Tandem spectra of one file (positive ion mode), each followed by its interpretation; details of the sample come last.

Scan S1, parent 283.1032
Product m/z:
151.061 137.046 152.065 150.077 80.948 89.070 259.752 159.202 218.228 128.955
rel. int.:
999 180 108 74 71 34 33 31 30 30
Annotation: Likely formula C11H14N4O5 ([M+H]+, ion C11H15N4O5+). (p = 0.95). RT = 0.5 min.
Peaks:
137.046 C5H5N4O+
151.061 C6H7N4O+
Chance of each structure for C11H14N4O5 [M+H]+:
0.06 1-Methylinosine, Cn1cnc2c(ncn2C2OC(CO)C(O)C2O)c1=O
0.05 6-O-methylinosine, COc1ncnc2c1ncn2C1OC(CO)C(O)C1O
0.89 something else

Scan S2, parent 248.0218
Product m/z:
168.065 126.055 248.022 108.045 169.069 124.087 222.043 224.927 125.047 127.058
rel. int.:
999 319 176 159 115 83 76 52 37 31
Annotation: Likely formula C8H9NO6S ([M+H]+, ion C8H10NO6S+). Likely class: Organic sulfuric acids and derivatives. (p = 0.98). RT = 0.5 min.
Peaks:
108.045 C6H6NO+
126.055 C6H8NO2+
168.065 C8H10NO3+
248.022 C8H10NO6S+ precursor
Chance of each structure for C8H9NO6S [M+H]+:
0.30 (5-acetamido-2-hydroxyphenyl) hydrogen sulfate, CC(=O)Nc1ccc(O)c(OS(=O)(=O)O)c1
0.08 CC(=O)Nc1ccc(OS(=O)(=O)O)c(O)c1 (in silico)
0.05 4-(acetylamino)-3-hydroxyphenyl hydrogen sulfate, CC(=O)Nc1ccc(OS(=O)(=O)O)cc1O
0.57 something else

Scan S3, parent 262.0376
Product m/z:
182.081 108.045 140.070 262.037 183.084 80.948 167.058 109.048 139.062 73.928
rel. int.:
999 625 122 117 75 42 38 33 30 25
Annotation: Composition C9H12NO6S+; not identified further. (p = 1.00). RT = 0.7 min.
Peaks:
108.045 C6H6NO+
140.070 C7H10NO2+
182.081 C9H12NO3+
262.037 C9H12NO6S+ precursor

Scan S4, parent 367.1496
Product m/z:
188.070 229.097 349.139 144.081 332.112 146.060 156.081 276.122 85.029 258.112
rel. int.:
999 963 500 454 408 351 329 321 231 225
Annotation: C17H22N2O7, [M+H]+: 1-beta-D-Glucopyranosyl-L-tryptophan or an isomer (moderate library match). NC(Cc1cn(C2OC(CO)C(O)C(O)C2O)c2ccccc12)C(=O)O. Compound class: Nucleoside and nucleotide analogues. RT = 0.9 min.
Peaks:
85.029 C4H5O2+
144.081 C10H10N+
146.060 C9H8NO+
156.081 C11H10N+
188.070 C11H10NO2+
229.097 C13H13N2O2+
258.112 C15H16NO3+
276.122 C15H18NO4+
332.112 C17H18NO6+

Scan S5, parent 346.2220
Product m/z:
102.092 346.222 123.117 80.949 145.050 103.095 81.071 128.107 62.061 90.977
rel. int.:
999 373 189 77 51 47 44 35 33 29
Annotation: Likely formula C17H31NO6 ([M+H]+, ion C17H32NO6+). (p = 0.98). RT = 1.2 min.
Peaks:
81.071 C6H9+
102.092 C5H12NO+
123.117 C9H15+
145.050 C6H9O4+
346.222 C17H32NO6+ precursor
Chance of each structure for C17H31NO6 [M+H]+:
0.16 CC1(C)CC(OC(=O)CCC(=O)OCCO)CC(C)(C)N1CCO (in silico)
0.05 CC1(C)CC(OCCOC(=O)CCC(=O)O)CC(C)(C)N1CCO (in silico)
0.79 something else

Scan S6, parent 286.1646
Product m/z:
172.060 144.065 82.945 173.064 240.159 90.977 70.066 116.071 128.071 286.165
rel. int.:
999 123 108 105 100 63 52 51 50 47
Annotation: Likely formula C14H23NO5 ([M+H]+, ion C14H24NO5+). Likely class: Carboxylic acids and derivatives. (p = 0.93). RT = 2.4 min.
Peaks:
70.066 C4H8N+
116.071 C5H10NO2+
128.071 C6H10NO2+
144.065 C6H10NO3+
172.060 C7H10NO4+
240.159 C13H22NO3+
286.165 C14H24NO5+ precursor

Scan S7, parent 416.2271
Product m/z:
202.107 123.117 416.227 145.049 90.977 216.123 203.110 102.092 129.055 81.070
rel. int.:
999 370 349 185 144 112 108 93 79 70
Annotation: Likely formula C20H33NO8 ([M+H]+, ion C20H34NO8+). (p = 0.91). RT = 2.6 min.
Peaks:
81.070 C6H9+
102.092 C5H12NO+
123.117 C9H15+
129.055 C6H9O3+
145.049 C6H9O4+
202.107 C9H16NO4+
216.123 C10H18NO4+
416.227 C20H34NO8+ precursor
Chance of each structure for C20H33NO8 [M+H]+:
0.21 COC(=O)CCC(=O)OC1CC(C)(C)N(CCOC(=O)CCC(=O)O)C(C)(C)C1 (in silico)
0.79 something else

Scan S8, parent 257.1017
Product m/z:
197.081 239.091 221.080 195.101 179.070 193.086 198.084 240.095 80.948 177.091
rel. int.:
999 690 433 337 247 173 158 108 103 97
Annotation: Likely formula C12H16O6 ([M+H]+, ion C12H17O6+). (p = 0.82). RT = 2.9 min.
Peaks:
177.091 C11H13O2+
179.070 C10H11O3+
193.086 C11H13O3+
195.101 C11H15O3+
197.081 C10H13O4+
221.080 C12H13O4+
239.091 C12H15O5+

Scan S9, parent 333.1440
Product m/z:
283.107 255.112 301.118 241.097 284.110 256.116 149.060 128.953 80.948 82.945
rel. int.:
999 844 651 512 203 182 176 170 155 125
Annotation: Likely formula C17H20N2O5 ([M+H]+, ion C17H21N2O5+). (p = 0.93). RT = 3.3 min.
Peaks:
149.060 C9H9O2+
241.097 C14H13N2O2+
255.112 C15H15N2O2+
283.107 C16H15N2O3+
301.118 C16H17N2O4+

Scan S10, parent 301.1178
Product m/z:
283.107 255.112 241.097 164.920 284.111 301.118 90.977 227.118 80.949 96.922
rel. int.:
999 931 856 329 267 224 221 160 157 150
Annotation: Composition C16H17N2O4+; not identified further. May be an in-source fragment. (p = 0.95). RT = 3.3 min.
Peaks:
227.118 C14H15N2O+
241.097 C14H13N2O2+
255.112 C15H15N2O2+
283.107 C16H15N2O3+
301.118 C16H17N2O4+ precursor

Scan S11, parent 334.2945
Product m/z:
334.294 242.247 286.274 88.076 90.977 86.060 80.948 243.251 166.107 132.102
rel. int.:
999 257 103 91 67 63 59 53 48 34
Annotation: Likely formula C18H39NO4 ([M+H]+, ion C18H40NO4+). (p = 0.91). RT = 4.4 min.
Peaks:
86.060 C4H8NO+
88.076 C4H10NO+
132.102 C6H14NO2+
166.107 C6H16NO4+
242.247 C15H32NO+
286.274 C17H36NO2+
334.294 C18H40NO4+ precursor
Chance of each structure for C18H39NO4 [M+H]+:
0.12 CCCCCCCCCCCC[N+]([O-])(CCO)CCOCCO (in silico)
0.11 3-[2,3-dihydroxypropyl(dodecyl)amino]propane-1,2-diol, CCCCCCCCCCCCN(CC(O)CO)CC(O)CO
0.77 something else

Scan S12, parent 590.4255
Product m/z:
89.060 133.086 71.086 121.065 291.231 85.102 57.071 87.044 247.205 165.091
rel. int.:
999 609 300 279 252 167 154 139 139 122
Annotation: Likely formula C31H56O9 ([M+NH4]+, ion C31H60NO9+). (p = 0.97). RT = 5.8 min.
Peaks:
57.071 C4H9+
71.086 C5H11+
85.102 C6H13+
87.044 C4H7O2+
121.065 C8H9O+
165.091 C10H13O2+
247.205 C17H27O+
291.231 C19H31O2+
Chance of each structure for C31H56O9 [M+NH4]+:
0.42 CCCCCCCCCc1ccc(OCCOCCOCCOCCOCCOCCOCCOCCO)cc1
0.07 CCCCCCC(C)(C)c1ccc(OCCOCCOCCOCCOCCOCCOCCOCCO)cc1
0.03 CCC(C)CCC(CC)c1ccc(OCCOCCOCCOCCOCCOCCOCCOCCO)cc1
0.48 something else

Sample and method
Sample origin: Homo sapiens
MS platform: Q Exactive
Material: blood plasma
Project: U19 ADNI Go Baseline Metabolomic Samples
